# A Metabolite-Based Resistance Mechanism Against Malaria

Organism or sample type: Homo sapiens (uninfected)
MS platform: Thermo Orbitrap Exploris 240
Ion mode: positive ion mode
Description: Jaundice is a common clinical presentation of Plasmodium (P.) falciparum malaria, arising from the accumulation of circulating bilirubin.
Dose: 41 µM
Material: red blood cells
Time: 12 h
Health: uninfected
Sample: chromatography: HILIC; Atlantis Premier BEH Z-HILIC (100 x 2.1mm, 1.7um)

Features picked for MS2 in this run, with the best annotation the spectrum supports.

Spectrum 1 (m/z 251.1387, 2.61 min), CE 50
59.0491 Th / 255 <C3H7O+>
60.0806 Th / 634 <C3H10N+>
94.0652 Th / 411 <C6H8N+>
99.0067 Th / 101 <C4H3O3+>
118.0653 Th / 129 <C8H8N+>
120.0445 Th / 623 <C7H6NO+>
132.0445 Th / 175 <C8H6NO+>
146.0599 Th / 999 <C9H8NO+>
150.0548 Th / 146 <C8H8NO2+>
174.0555 Th / 401 <C10H8NO2+ (loss of C3H11NO)>
192.0660 Th / 339 <C10H10NO3+ (loss of C3H9N)>
251.1405 Th / 184 <C13H19N2O3+ precursor>
What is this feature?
Composition C13H19N2O3+; not identified further. Confidence 0.99.

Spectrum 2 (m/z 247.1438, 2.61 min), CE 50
60.0808 Th / 715 <C3H10N+>
90.1062 Th / 446
146.0600 Th / 999 <C9H8NO+>
188.0704 Th / 923 <C11H10NO2+ (loss of C3H9N)>
225.7695 Th / 459
234.9550 Th / 415
What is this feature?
Composition C14H19N2O2+; not identified further. Confidence 1.00.

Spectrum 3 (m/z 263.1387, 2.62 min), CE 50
58.0653 Th / 79 <C3H8N+>
60.0807 Th / 999 <C3H10N+>
110.9647 Th / 55
120.0812 Th / 82 <C8H10N+>
130.0650 Th / 943 <C9H8N+>
132.0443 Th / 815 <C8H6NO+>
148.0760 Th / 226 <C9H10NO+>
158.0599 Th / 991 <C10H8NO+>
161.0378 Th / 54
161.8428 Th / 54
176.0706 Th / 634 <C10H10NO2+ (loss of C4H9NO)>
186.0551 Th / 215 <C11H8NO2+ (loss of C3H11NO)>
204.0649 Th / 828 <C11H10NO3+ (loss of C3H9N)>
263.1388 Th / 391 <C14H19N2O3+ precursor>
Identity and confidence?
Composition C14H19N2O3+; not identified further. Confidence 1.00.

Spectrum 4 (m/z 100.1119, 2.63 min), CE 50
55.0541 Th / 171 <C4H7+ (loss of C2H7N)>
72.0807 Th / 111 <C4H10N+ (loss of C2H4)>
77.9106 Th / 96
83.0852 Th / 216 <C6H11+ (loss of NH3)>
100.1120 Th / 999 <C6H14N+ precursor>
What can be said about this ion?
Ion C6H14N+, likely [M+H]+ of C6H13N; structure open. Likely class: Organonitrogen compounds. Confidence 0.95.
Candidates for C6H13N [M+H]+, with the chance of each: Cyclohexylamine, NC1CCCCC1, p=0.37; 1,2-dimethylcyclobutan-1-amine, CC1CCC1(C)N, p=0.09; CC1CCCCN1, p=0.03; not listed, p=0.51

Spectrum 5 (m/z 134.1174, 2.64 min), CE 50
44.0494 Th / 12
45.0334 Th / 18
58.0651 Th / 14
72.0808 Th / 11
74.0598 Th / 11
86.0963 Th / 999 <C5H12N+ (loss of CH4O2)>
90.0912 Th / 11
116.1069 Th / 43 <C6H14NO+ (loss of H2O)>
117.1148 Th / 13
134.1174 Th / 557 <C6H16NO2+ precursor>
What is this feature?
Composition C6H16NO2+; not identified further. Likely class: Organonitrogen compounds. Confidence 1.00.

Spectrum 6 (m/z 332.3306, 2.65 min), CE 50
57.0698 Th / 12
58.0650 Th / 373 <C3H8N+>
91.0541 Th / 999 <C7H7+>
240.2682 Th / 244 <C16H34N+ (loss of C7H8)>
332.3308 Th / 601 <C23H42N+ precursor>
Identity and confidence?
Benzyl-dimethyl-tetradecylammonium, CCCCCCCCCCCCCC[N+](C)(C)Cc1ccccc1 or a close isomer (C23H42N, [M]+). Likely class: Benzene and substituted derivatives. Confidence 0.97.
Candidates for C23H42N [M]+, with the chance of each: Benzyl-dimethyl-tetradecylammonium, CCCCCCCCCCCCCC[N+](C)(C)Cc1ccccc1, p=0.97; not listed, p=0.03

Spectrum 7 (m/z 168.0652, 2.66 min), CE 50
72.0944 Th / 132
94.0651 Th / 174 <C6H8N+ (loss of C2H2O3)>
122.0604 Th / 177 <C7H8NO+ (loss of CH2O2)>
150.0550 Th / 999 <C8H8NO2+ (loss of H2O)>
168.0678 Th / 230
What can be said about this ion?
Ion C8H10NO3+, likely [M+H]+ of C8H9NO3; structure open. Likely class: Pyridines and derivatives. Confidence 0.99.
Candidates for C8H9NO3 [M+H]+, with the chance of each: Pyridoxal, Cc1ncc(CO)c(C=O)c1O, p=0.15; not listed, p=0.85

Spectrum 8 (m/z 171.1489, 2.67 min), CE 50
46.0651 Th / 999 <C2H8N+>
55.0543 Th / 332 <C4H7+>
72.0445 Th / 665 <C3H6NO+ (loss of C6H13N)>
83.0855 Th / 187 <C6H11+ (*C1CCCCC1)>
89.0711 Th / 514 <C3H9N2O+ (loss of C6H10)>
171.1504 Th / 284 <C9H19N2O+ precursor>
Identity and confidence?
C9H18N2O, seen as [M+H]+; assigned to 3-Cyclohexyl-1,1-dimethylurea, CN(C)C(=O)NC1CCCCC1. Confidence 0.92.
Candidates for C9H18N2O [M+H]+, with the chance of each: 3-Cyclohexyl-1,1-dimethylurea, CN(C)C(=O)NC1CCCCC1, p=0.92; not listed, p=0.08
